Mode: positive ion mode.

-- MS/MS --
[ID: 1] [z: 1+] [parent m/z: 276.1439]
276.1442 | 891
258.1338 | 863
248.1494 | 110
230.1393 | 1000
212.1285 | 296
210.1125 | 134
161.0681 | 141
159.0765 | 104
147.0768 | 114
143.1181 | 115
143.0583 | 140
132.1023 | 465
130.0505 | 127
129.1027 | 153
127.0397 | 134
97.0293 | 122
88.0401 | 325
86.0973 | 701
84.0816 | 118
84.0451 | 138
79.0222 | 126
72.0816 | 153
Ion formula probably C12H22NO6+. (p = 0.80). Eluted at 0.8 min.
Assigned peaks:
- m/z 72.0816 C4H10N+
- m/z 84.0451 C4H6NO+
- m/z 84.0816 C5H10N+
- m/z 86.0973 C5H12N+
- m/z 88.0401 C3H6NO2+
- m/z 97.0293 C5H5O2+
- m/z 127.0397 C6H7O3+
- m/z 130.0505 C5H8NO3+
- m/z 132.1023 C6H14NO2+
- m/z 210.1125 C11H16NO3+ (CH6O3 lost)
- m/z 212.1285 C11H18NO3+ (CH2O2 + H2O lost)
- m/z 230.1393 C11H20NO4+ (CH2O2 lost)
- m/z 248.1494 C11H22NO5+ (CO lost)
- m/z 258.1338 C12H20NO5+ (H2O lost)
- m/z 276.1442 C12H22NO6+ (precursor)

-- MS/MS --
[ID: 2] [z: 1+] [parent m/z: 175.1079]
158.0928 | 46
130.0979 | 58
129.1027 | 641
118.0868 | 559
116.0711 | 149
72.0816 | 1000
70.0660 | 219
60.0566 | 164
[M+H]+, C7H14N2O3, CC(C)C(N=C(O)CN)C(=O)O, Gly-Val [level 2]. Class: Carboxylic acids and derivatives. Eluted at 0.9 min.
Assigned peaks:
- m/z 70.0660 C4H8N+
- m/z 72.0816 C4H10N+ valine immonium
- m/z 116.0711 C5H10NO2+ (C2H5NO lost)
- m/z 118.0868 C5H12NO2+ (C2H3NO lost)
- m/z 129.1027 C6H13N2O+ (CH2O2 lost)

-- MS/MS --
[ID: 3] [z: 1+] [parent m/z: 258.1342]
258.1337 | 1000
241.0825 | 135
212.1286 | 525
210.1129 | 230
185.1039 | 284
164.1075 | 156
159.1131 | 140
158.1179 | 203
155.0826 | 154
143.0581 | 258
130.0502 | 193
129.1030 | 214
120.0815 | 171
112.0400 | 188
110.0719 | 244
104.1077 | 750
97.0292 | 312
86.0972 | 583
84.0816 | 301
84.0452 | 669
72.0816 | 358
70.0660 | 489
Ion formula probably C12H20NO5+. Class: Carboxylic acids and derivatives. (p = 0.77). Eluted at 0.9 min.
Assigned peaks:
- m/z 70.0660 C4H8N+
- m/z 72.0816 C4H10N+
- m/z 84.0452 C4H6NO+
- m/z 84.0816 C5H10N+
- m/z 86.0972 C5H12N+
- m/z 97.0292 C5H5O2+
- m/z 104.1077 C5H14NO+
- m/z 112.0400 C5H6NO2+
- m/z 120.0815 C8H10N+
- m/z 130.0502 C5H8NO3+
- m/z 158.1179 C8H16NO2+
- m/z 164.1075 C10H14NO+ (C2H6O4 lost)
- m/z 210.1129 C11H16NO3+ (CH4O2 lost)
- m/z 212.1286 C11H18NO3+ (CH2O2 lost)
- m/z 258.1337 C12H20NO5+ (precursor)

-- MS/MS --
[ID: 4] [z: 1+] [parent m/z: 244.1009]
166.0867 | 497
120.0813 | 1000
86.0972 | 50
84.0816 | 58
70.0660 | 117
C11H18NO3S+ fits the precursor and fragments; [M+H]+ of C11H17NO3S. Structure not assigned. Eluted at 1.0 min.
Assigned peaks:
- m/z 70.0660 C4H8N+
- m/z 84.0816 C5H10N+
- m/z 86.0972 C5H12N+
- m/z 120.0813 C8H10N+
- m/z 166.0867 C9H12NO2+ (C2H6OS lost)

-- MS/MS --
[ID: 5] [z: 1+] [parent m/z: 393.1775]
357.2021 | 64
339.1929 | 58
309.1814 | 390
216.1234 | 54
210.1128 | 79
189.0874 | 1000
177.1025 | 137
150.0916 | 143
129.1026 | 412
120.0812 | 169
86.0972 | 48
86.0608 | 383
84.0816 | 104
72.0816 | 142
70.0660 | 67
Ion C18H25N4O6+, likely [M+H]+ of C18H24N4O6; structure open. Class: Carboxylic acids and derivatives. (p = 0.97). Eluted at 1.5 min.
Assigned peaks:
- m/z 70.0660 C4H8N+
- m/z 72.0816 C4H10N+
- m/z 84.0816 C5H10N+
- m/z 86.0608 C4H8NO+
- m/z 86.0972 C5H12N+
- m/z 120.0812 C8H10N+
- m/z 129.1026 C6H13N2O+
- m/z 150.0916 C9H12NO+
- m/z 177.1025 C10H13N2O+
- m/z 189.0874 C7H13N2O4+
- m/z 210.1128 C11H16NO3+
- m/z 216.1234 C10H18NO4+
- m/z 309.1814 C16H25N2O4+ (C2N2O2 lost)
Ranked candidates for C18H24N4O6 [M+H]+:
- NCC(=O)NC(Cc1ccccc1)C(=O)N1CC(O)CC1C(=O)NCC(=O)O (in silico): 0.22
- none of these: 0.78

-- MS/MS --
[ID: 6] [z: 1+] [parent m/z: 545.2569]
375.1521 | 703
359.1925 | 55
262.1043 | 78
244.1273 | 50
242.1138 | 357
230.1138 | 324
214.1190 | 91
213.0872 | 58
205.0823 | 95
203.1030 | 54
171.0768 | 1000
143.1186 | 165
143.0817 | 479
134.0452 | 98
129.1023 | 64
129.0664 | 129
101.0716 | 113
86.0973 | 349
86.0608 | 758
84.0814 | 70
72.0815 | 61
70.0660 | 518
Ion C22H37N6O10+, likely [M+H]+ of C22H36N6O10; structure open. Class: Carboxylic acids and derivatives. (p = 0.97). Eluted at 1.6 min.
Assigned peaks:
- m/z 70.0660 C4H8N+
- m/z 72.0815 C4H10N+
- m/z 84.0814 C5H10N+
- m/z 86.0608 C4H8NO+
- m/z 86.0973 C5H12N+
- m/z 101.0716 C4H9N2O+
- m/z 129.0664 C5H9N2O2+
- m/z 129.1023 C6H13N2O+
- m/z 134.0452 C4H8NO4+
- m/z 143.0817 C6H11N2O2+
- m/z 143.1186 C7H15N2O+
- m/z 171.0768 C7H11N2O3+
- m/z 203.1030 C8H15N2O4+
- m/z 205.0823 C7H13N2O5+
- m/z 213.0872 C9H13N2O4+
- m/z 214.1190 C9H16N3O3+
- m/z 230.1138 C9H16N3O4+
- m/z 242.1138 C10H16N3O4+
- m/z 262.1043 C9H16N3O6+
- m/z 375.1521 C14H23N4O8+

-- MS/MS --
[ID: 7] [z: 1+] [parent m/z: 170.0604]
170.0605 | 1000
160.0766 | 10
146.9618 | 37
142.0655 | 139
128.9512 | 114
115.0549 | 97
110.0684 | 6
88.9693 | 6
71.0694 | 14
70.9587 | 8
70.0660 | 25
Ion formula C11H8NO+; adduct and structure open. Possibly formed in the source. (p = 1.00). Eluted at 1.8 min.
Assigned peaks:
- m/z 115.0549 C9H7+ (C2HNO lost)
- m/z 142.0655 C10H8N+ (CO lost)
- m/z 170.0605 C11H8NO+ (precursor)

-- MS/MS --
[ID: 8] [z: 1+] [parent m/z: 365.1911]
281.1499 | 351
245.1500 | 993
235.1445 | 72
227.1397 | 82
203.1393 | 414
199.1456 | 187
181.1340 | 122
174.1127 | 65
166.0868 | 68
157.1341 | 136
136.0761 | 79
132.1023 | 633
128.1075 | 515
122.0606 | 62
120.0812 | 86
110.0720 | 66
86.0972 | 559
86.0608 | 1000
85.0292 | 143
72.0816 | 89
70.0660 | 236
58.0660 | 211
Ion C15H29N2O8+, likely [M+H]+ of C15H28N2O8; structure open. Class: Carboxylic acids and derivatives. (p = 0.95). Eluted at 1.9 min.
Assigned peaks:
- m/z 58.0660 C3H8N+
- m/z 70.0660 C4H8N+
- m/z 72.0816 C4H10N+
- m/z 85.0292 C4H5O2+
- m/z 86.0608 C4H8NO+
- m/z 86.0972 C5H12N+
- m/z 120.0812 C8H10N+
- m/z 122.0606 C7H8NO+
- m/z 128.1075 C7H14NO+
- m/z 132.1023 C6H14NO2+
- m/z 136.0761 C8H10NO+
- m/z 157.1341 C8H17N2O+
- m/z 166.0868 C9H12NO2+
- m/z 174.1127 C8H16NO3+
- m/z 181.1340 C10H17N2O+
- m/z 199.1456 C10H19N2O2+
- m/z 203.1393 C9H19N2O3+
- m/z 227.1397 C11H19N2O3+
- m/z 235.1445 C13H19N2O2+
- m/z 245.1500 C11H21N2O4+
- m/z 281.1499 C14H21N2O4+ (CH8O4 lost)

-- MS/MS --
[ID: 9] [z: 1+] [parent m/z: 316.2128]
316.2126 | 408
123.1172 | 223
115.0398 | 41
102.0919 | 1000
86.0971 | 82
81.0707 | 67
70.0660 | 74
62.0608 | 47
Ion C16H30NO5+, likely [M+H]+ of C16H29NO5; structure open. Class: Fatty Acyls. (p = 0.97). Eluted at 2.3 min.
Assigned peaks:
- m/z 62.0608 C2H8NO+
- m/z 70.0660 C4H8N+
- m/z 81.0707 C6H9+
- m/z 86.0971 C5H12N+
- m/z 102.0919 C5H12NO+
- m/z 115.0398 C5H7O3+
- m/z 123.1172 C9H15+
- m/z 316.2126 C16H30NO5+ (precursor)
Ranked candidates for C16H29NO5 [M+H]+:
- COC(=O)CCC(=O)OCCN1C(C)(C)CC(O)CC1(C)C: 0.10
- CC1(C)CC(OC(=O)CCCC(=O)O)CC(C)(C)N1CCO (in silico): 0.04
- COC(=O)CCC(=O)OC1CC(C)(C)N(CCO)C(C)(C)C1 (in silico): 0.04
- none of these: 0.82

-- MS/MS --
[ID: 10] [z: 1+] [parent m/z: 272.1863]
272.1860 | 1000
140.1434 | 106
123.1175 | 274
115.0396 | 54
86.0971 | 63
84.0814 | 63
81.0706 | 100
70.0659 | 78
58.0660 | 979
Ion C14H26NO4+, likely [M+H]+ of C14H25NO4; structure open. Class: Fatty Acyls. (p = 0.97). Eluted at 2.7 min.
Assigned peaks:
- m/z 58.0660 C3H8N+
- m/z 70.0659 C4H8N+
- m/z 81.0706 C6H9+
- m/z 84.0814 C5H10N+
- m/z 86.0971 C5H12N+
- m/z 115.0396 C5H7O3+
- m/z 123.1175 C9H15+
- m/z 140.1434 C9H18N+
- m/z 272.1860 C14H26NO4+ (precursor)
Ranked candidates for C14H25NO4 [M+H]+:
- COC(=O)CCC(=O)OC1CC(C)(C)NC(C)(C)C1: 0.25
- CC1(C)CC(OC(=O)CCCC(=O)O)CC(C)(C)N1: 0.23
- CC(CC(=O)OC1CC(C)(C)NC(C)(C)C1)C(=O)O: 0.04
- none of these: 0.48

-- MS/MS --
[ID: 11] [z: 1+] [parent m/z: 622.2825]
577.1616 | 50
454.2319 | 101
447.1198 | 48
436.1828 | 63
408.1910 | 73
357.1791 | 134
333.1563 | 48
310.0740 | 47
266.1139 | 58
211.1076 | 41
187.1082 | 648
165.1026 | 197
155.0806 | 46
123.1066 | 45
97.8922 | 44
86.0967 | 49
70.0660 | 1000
Ion C27H40N7O10+, likely [M+H]+ of C27H39N7O10; structure open. Class: Polypeptides. (p = 0.90). Eluted at 3.2 min.
Assigned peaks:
- m/z 70.0660 C4H8N+
- m/z 86.0967 C5H12N+
- m/z 165.1026 C9H13N2O+
- m/z 187.1082 C8H15N2O3+
- m/z 211.1076 C10H15N2O3+
- m/z 266.1139 C12H16N3O4+
- m/z 436.1828 C19H26N5O7+
- m/z 454.2319 C20H32N5O7+
Ranked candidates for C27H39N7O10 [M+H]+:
- CC(NC(=O)C1CCCN1C(=O)CNC(=O)C1CC(O)CN1C(=O)C1CCCN1C(=O)CNC(=O)C1CCC(=O)N1)C(=O)O (in silico): 0.18
- none of these: 0.82

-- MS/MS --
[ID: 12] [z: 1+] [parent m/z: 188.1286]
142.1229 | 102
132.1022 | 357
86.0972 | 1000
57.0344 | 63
Ion C9H18NO3+, likely [M+H]+ of C9H17NO3; structure open. Class: Carboxylic acids and derivatives. (p = 0.98). Eluted at 5.0 min.
Assigned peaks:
- m/z 57.0344 C3H5O+
- m/z 86.0972 C5H12N+
- m/z 132.1022 C6H14NO2+ (C3H4O lost)
- m/z 142.1229 C8H16NO+ (CH2O2 lost)
Ranked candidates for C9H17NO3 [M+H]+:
- 4-methyl-2-(propanoylamino)pentanoic acid, CCC(=O)NC(CC(C)C)C(=O)O: 0.22
- none of these: 0.78

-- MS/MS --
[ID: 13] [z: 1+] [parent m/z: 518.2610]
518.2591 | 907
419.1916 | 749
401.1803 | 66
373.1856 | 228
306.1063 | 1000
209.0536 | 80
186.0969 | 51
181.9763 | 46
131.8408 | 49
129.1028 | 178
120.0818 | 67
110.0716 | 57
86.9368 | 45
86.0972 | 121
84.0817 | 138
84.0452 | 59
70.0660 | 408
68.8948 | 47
Ion C23H37N5NaO7+, likely [M+Na]+ of C23H37N5O7; structure open. Class: Polypeptides. (p = 0.93). Eluted at 5.1 min.
Assigned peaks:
- m/z 70.0660 C4H8N+
- m/z 84.0452 C4H6NO+
- m/z 84.0817 C5H10N+
- m/z 86.0972 C5H12N+
- m/z 110.0716 C5H8N3+
- m/z 120.0818 C8H10N+
- m/z 129.1028 C6H13N2O+
- m/z 209.0536 C7H10N2NaO4+
- m/z 373.1856 C17H26N4NaO4+
- m/z 401.1803 C18H26N4NaO5+
- m/z 419.1916 C18H28N4NaO6+ (C5H9NO lost)
- m/z 518.2591 C23H37N5NaO7+ (precursor)
Ranked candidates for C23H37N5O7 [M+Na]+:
- CCC(C)C(NC(=O)C1CCCN1C(=O)CNC(=O)C1CCC(=O)N1)C(=O)NC(C(=O)O)C(C)C (in silico): 0.15
- CC(C)CC(NC(=O)C1CCCN1C(=O)CNC(=O)C1CCC(=O)N1)C(=O)NC(C(=O)O)C(C)C (in silico): 0.07
- none of these: 0.78

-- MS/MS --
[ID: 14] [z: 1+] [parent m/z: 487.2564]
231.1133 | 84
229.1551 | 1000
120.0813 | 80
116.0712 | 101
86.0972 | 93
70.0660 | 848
Ion formula C25H35N4O6+; adduct and structure open. (p = 0.99). Eluted at 6.8 min.
Assigned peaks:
- m/z 70.0660 C4H8N+
- m/z 86.0972 C5H12N+
- m/z 116.0712 C5H10NO2+
- m/z 120.0813 C8H10N+
- m/z 229.1551 C11H21N2O3+
- m/z 231.1133 C13H15N2O2+

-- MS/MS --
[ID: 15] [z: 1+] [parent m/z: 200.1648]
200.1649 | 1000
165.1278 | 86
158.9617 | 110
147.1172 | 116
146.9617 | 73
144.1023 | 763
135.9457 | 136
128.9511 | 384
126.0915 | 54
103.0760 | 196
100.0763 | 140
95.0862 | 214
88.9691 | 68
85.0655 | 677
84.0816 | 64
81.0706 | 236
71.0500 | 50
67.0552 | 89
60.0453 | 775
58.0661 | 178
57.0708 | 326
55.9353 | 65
Ion formula C11H22NO2+; adduct and structure open. (p = 0.98). Eluted at 6.9 min.
Assigned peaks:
- m/z 57.0708 C4H9+
- m/z 58.0661 C3H8N+
- m/z 60.0453 C2H6NO+
- m/z 67.0552 C5H7+
- m/z 71.0500 C4H7O+
- m/z 81.0706 C6H9+
- m/z 84.0816 C5H10N+
- m/z 85.0655 C5H9O+
- m/z 95.0862 C7H11+
- m/z 100.0763 C5H10NO+
- m/z 103.0760 C5H11O2+ (C6H11N lost)
- m/z 126.0915 C7H12NO+ (C4H10O lost)
- m/z 144.1023 C7H14NO2+ (C4H8 lost)
- m/z 147.1172 C11H15+ (2 H2O + NH3 lost)
- m/z 165.1278 C11H17O+ (H2O + NH3 lost)
- m/z 200.1649 C11H22NO2+ (precursor)

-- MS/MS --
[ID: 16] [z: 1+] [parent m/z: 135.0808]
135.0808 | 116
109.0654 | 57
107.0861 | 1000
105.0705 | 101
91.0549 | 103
Ion formula C9H11O+; adduct and structure open. Class: Benzene and substituted derivatives. (p = 1.00). Eluted at 8.5 min.
Assigned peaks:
- m/z 91.0549 C7H7+ (C2H4O lost)
- m/z 105.0705 C8H9+ (CH2O lost)
- m/z 107.0861 C8H11+ (CO lost)
- m/z 109.0654 C7H9O+ (C2H2 lost)
- m/z 135.0808 C9H11O+ (precursor)

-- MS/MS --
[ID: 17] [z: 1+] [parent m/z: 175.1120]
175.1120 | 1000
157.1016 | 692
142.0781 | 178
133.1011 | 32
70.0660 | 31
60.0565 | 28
Ion formula C12H15O+; adduct and structure open. (p = 0.96). Eluted at 9.8 min.
Assigned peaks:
- m/z 133.1011 C10H13+ (C2H2O lost)
- m/z 142.0781 C11H10+•
- m/z 157.1016 C12H13+ (H2O lost)
- m/z 175.1120 C12H15O+ (precursor)

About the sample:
Organism: Akkermansia muciniphila
Mass spectrometer: Q Exactive
Extract: methanol-water 1:1
Method: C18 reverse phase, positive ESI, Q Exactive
Strain: ATCC BAA-835
Time: 0 h
Treatment: no chemical mixture (control)
Title: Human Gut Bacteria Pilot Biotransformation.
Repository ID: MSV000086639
